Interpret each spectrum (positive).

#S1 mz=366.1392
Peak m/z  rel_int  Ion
91.912  37
110.071  38
122.938  42
126.055  79  C6H8NO2+
138.055  1000  C7H8NO2+
144.065  47  C6H10NO3+
168.065  244  C8H10NO3+
186.075  41  C8H12NO4+
204.087  175  C8H14NO5+
255.044  36
292.071  35
-> C14H25NO11, seen as [M+H-H2O]+. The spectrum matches Gal.beta.1-4GlcNAc, CC(=O)NC1C(O)OC(CO)C(OC2OC(CO)C(O)C(O)C2O)C1O (MSI level 2). Isomers are not excluded. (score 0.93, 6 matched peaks). Retention 2.5 min.

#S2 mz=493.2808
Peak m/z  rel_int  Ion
70.065  44  C4H8N+
84.081  226  C5H10N+
98.096  369  C6H12N+
100.076  306  C5H10NO+
110.096  47  C7H12N+
112.112  173  C7H14N+
119.049  48  C8H7O+
129.138  54  C7H17N2+
155.117  333  C8H15N2O+
169.133  181  C9H17N2O+
214.192  162  C11H24N3O+
229.202  112  C11H25N4O+
251.070  404  C16H11O3+
265.085  239  C17H13O3+
322.143  56  C20H20NO3+
348.123  128  C21H18NO4+
475.272  57
493.281  1000  precursor
-> C28H37N4O4+; most likely C28H36N4O4 as [M+H]+. No structure assigned. Retention 2.5 min.
Chance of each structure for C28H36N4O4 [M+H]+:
O=C1C2c3cc(ccc3OC2c2ccc(O)cc2)C2CC(O)=NCCCN1CCCCNCCCN2 (0.28)
O=C1CC2NCCCNCCCCN(CCCN1)C(=O)C=Cc1ccc(O)c(c1)Oc1ccc2cc1 (0.17)
O=C1CC2NCCCCNCCCN(CCCN1)C(=O)C1c3cc2ccc3OC1c1ccc(O)cc1 (0.05)
O=C1CC2NCCCNCCCCN(CCCN1)C(=O)C1c3c(cccc32)OC1c1ccc(O)cc1 (0.04)
none of these (0.46)

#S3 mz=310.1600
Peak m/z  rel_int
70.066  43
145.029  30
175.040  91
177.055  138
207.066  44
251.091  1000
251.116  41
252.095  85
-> No confident match or formula. Retention 2.5 min.

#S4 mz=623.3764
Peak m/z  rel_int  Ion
70.065  587  C4H8N+
86.096  148  C5H12N+
98.060  229  C5H8NO+
126.055  335  C6H8NO2+
167.118  103  C9H15N2O+
195.113  224  C10H15N2O2+
199.180  95  C11H23N2O+
203.102  544  C8H15N2O4+
227.176  80  C12H23N2O2+
300.154  590  C13H22N3O5+
397.157  41
397.208  1000  C18H29N4O6+
397.259  43  C23H33N4O2+
398.212  94
-> C30H51N6O8+; most likely C30H50N6O8 as [M+H]+. No structure assigned. Retention 2.5 min.

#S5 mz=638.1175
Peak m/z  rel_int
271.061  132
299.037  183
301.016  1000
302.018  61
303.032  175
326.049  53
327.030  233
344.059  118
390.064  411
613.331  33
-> No annotation. Retention 2.5 min.

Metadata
Organism or sample type: Mus musculus
MS platform: Q Exactive
Preparation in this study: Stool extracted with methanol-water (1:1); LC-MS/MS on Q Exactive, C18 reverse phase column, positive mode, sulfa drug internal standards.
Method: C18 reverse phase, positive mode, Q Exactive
Treatment: MV
Latitude and longitude as deposited: 42.06 N, 87.67 W
Sleep: ad libitum
Time: post stress
Extract: methanol-water (1:1)
Strain: C57BL/6N
Material: stool
Dataset: ONR Primary - Stool
